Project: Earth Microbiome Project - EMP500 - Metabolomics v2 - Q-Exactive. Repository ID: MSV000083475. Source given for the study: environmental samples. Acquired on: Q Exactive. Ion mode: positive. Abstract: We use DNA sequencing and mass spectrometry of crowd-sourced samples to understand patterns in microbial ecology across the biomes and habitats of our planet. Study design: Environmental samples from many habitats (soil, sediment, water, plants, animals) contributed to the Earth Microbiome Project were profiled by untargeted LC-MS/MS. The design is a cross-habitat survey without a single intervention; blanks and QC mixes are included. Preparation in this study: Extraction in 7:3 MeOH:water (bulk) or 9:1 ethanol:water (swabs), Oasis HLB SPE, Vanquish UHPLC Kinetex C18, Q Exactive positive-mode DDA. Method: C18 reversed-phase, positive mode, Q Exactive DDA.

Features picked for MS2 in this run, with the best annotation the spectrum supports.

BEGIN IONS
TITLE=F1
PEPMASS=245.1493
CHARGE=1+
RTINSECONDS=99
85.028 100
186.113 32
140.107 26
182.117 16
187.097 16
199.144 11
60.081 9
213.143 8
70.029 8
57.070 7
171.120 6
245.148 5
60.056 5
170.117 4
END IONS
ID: C11H21N2O4+; most likely C11H20N2O4 as [M+H]+. No structure assigned. Class: Carboxylic acids and derivatives. Estimated probability 0.96.
Peak assignments: 57.070 = C4H9+; 60.081 = C3H10N+; 70.029 = C3H4NO+; 85.028 = C4H5O2+; 140.107 = C8H14NO+; 170.117 = C9H16NO2+ (loss of C2H5NO2); 182.117 = C10H16NO2+ (loss of CH5NO2); 186.113 = C9H16NO3+ (loss of C2H5NO); 187.097 = C9H15O4+ (loss of C2H6N2); 199.144 = C10H19N2O2+ (loss of CH2O2); 245.148 = precursor

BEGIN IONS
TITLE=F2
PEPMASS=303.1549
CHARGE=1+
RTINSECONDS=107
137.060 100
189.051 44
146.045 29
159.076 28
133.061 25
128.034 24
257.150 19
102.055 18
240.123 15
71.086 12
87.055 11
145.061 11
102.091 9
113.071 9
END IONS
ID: Composition C13H23N2O6+; not identified further. Class: Carboxylic acids and derivatives. Estimated probability 0.96.
Peak assignments: 71.086 = C5H11+; 87.055 = C3H7N2O+; 102.055 = C4H8NO2+; 102.091 = C5H12NO+; 113.071 = C5H9N2O+; 128.034 = C5H6NO3+; 133.061 = C4H9N2O3+; 137.060 = C8H9O2+; 145.061 = C5H9N2O3+; 146.045 = C5H8NO4+; 159.076 = C6H11N2O3+; 189.051 = C6H9N2O5+; 240.123 = C12H18NO4+ (loss of CH5NO2); 257.150 = C12H21N2O4+ (loss of CH2O2)

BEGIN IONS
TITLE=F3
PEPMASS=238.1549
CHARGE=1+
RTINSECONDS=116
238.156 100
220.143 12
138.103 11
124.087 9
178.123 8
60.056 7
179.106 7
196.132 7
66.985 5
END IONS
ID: Composition C12H20N3O2+; not identified further. Estimated probability 0.97.
Peak assignments: 124.087 = C6H10N3+; 138.103 = C7H12N3+; 178.123 = C11H16NO+ (loss of CH4N2O); 179.106 = C11H15O2+ (loss of CH5N3); 196.132 = C11H18NO2+ (loss of CH2N2); 220.143 = C12H18N3O+ (loss of H2O); 238.156 = precursor

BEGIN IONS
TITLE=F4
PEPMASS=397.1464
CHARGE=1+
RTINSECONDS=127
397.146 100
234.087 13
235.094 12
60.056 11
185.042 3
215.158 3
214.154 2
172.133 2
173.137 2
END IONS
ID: C17H26NaO9+; most likely C17H26O9 as [M+Na]+. No structure assigned. Estimated probability 0.99.
Peak assignments: 185.042 = C6H10NaO5+; 234.087 = C11H15NaO4+•; 235.094 = C11H16NaO4+; 397.146 = precursor
Possible structures for C17H26O9 [M+Na]+ (probability): Dihydrosyringin, COc1cc(CCCO)cc(OC)c1OC1OC(CO)C(O)C(O)C1O, p=10%; none of these, p=90%

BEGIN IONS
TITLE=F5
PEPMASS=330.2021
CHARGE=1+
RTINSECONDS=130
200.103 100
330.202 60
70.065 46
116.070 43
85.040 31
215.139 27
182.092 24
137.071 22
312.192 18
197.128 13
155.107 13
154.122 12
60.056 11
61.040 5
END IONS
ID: Composition C15H28N3O5+; not identified further. Class: Carboxylic acids and derivatives. Estimated probability 0.98.
Peak assignments: 70.065 = C4H8N+; 85.040 = C3H5N2O+; 116.070 = C5H10NO2+; 137.071 = C7H9N2O+; 154.122 = C9H16NO+; 155.107 = C9H15O2+; 182.092 = C8H12N3O2+; 197.128 = C10H17N2O2+; 200.103 = C8H14N3O3+; 215.139 = C10H19N2O3+; 312.192 = C15H26N3O4+ (loss of H2O); 330.202 = precursor

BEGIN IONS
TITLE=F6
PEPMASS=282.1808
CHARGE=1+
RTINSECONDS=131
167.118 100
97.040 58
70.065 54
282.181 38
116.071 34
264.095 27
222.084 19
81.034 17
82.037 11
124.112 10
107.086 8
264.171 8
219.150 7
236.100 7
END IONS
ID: Ion formula probably C14H24N3O3+. Estimated probability 0.81.
Peak assignments: 70.065 = C4H8N+; 81.034 = C5H5O+; 97.040 = C4H5N2O+; 107.086 = C8H11+; 116.071 = C5H10NO2+; 124.112 = C8H14N+; 167.118 = C9H15N2O+; 219.150 = C13H19N2O+ (loss of CH5NO2); 264.171 = C14H22N3O2+ (loss of H2O); 282.181 = precursor

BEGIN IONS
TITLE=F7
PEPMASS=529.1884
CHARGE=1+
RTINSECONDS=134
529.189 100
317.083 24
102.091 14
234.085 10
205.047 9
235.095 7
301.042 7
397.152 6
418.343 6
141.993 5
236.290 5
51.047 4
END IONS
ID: Composition C22H34NaO13+; not identified further. Estimated probability 0.96.
Peak assignments: 205.047 = C9H10NaO4+; 234.085 = C11H15NaO4+•; 235.095 = C13H15O4+; 317.083 = C11H18NaO9+; 529.189 = precursor

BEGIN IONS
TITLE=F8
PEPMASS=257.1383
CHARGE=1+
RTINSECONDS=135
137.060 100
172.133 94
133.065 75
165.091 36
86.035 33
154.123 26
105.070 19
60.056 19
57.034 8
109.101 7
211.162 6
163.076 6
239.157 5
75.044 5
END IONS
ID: C13H21O5+; most likely C13H20O5 as [M+H]+. No structure assigned. Estimated probability 0.98.
Peak assignments: 57.034 = C3H5O+; 75.044 = C3H7O2+; 105.070 = C8H9+; 109.101 = C8H13+; 133.065 = C9H9O+; 137.060 = C8H9O2+; 163.076 = C10H11O2+ (loss of C3H10O3); 165.091 = C10H13O2+ (loss of C3H8O3)
Possible structures for C13H20O5 [M+H]+ (probability): 2-[4-(3-Hydroxypropyl)-2-methoxyphenoxy]-1,3-propanediol, COc1cc(CCCO)ccc1OC(CO)CO, p=49%; none of these, p=51%

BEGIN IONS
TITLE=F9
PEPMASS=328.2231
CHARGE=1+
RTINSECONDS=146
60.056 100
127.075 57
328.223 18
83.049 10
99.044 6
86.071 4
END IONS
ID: Ion formula probably C16H30N3O4+. Estimated probability 0.87.
Peak assignments: 83.049 = C5H7O+; 86.071 = C3H8N3+; 99.044 = C5H7O2+; 127.075 = C7H11O2+; 328.223 = precursor

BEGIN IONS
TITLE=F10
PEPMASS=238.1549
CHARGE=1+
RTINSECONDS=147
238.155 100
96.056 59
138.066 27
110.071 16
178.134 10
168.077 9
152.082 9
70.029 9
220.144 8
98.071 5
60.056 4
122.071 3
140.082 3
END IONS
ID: Composition C12H20N3O2+; not identified further. Estimated probability 0.98.
Peak assignments: 70.029 = C3H4NO+; 96.056 = C4H6N3+; 98.071 = C4H8N3+; 110.071 = C5H8N3+; 122.071 = C6H8N3+; 138.066 = C6H8N3O+; 140.082 = C6H10N3O+ (loss of C6H10O); 152.082 = C7H10N3O+ (loss of C5H10O); 168.077 = C7H10N3O2+ (loss of C5H10); 178.134 = C10H16N3+ (loss of C2H4O2); 220.144 = C12H18N3O+ (loss of H2O); 238.155 = precursor

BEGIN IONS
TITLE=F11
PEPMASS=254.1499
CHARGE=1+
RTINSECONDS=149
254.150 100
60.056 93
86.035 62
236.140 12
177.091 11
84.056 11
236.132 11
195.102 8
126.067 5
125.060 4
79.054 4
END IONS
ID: Ion formula probably C12H20N3O3+. Estimated probability 0.61.
Peak assignments: 79.054 = C6H7+; 84.056 = C3H6N3+; 125.060 = C7H9O2+; 126.067 = C5H8N3O+; 177.091 = C11H13O2+ (loss of CH7N3O); 195.102 = C11H15O3+ (loss of CH5N3); 236.140 = C12H18N3O2+ (loss of H2O); 254.150 = precursor

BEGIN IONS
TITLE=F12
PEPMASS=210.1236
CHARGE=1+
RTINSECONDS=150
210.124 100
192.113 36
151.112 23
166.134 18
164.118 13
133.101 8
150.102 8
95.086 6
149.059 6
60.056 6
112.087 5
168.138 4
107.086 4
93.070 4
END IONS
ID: Composition C10H16N3O2+; not identified further. Estimated probability 0.93.
Peak assignments: 93.070 = C7H9+; 95.086 = C7H11+; 107.086 = C8H11+; 112.087 = C5H10N3+ (loss of C5H6O2); 149.059 = C9H9O2+ (loss of CH7N3); 150.102 = C8H12N3+ (loss of C2H4O2); 164.118 = C9H14N3+ (loss of CH2O2); 166.134 = C9H16N3+ (loss of CO2); 192.113 = C10H14N3O+ (loss of H2O); 210.124 = precursor
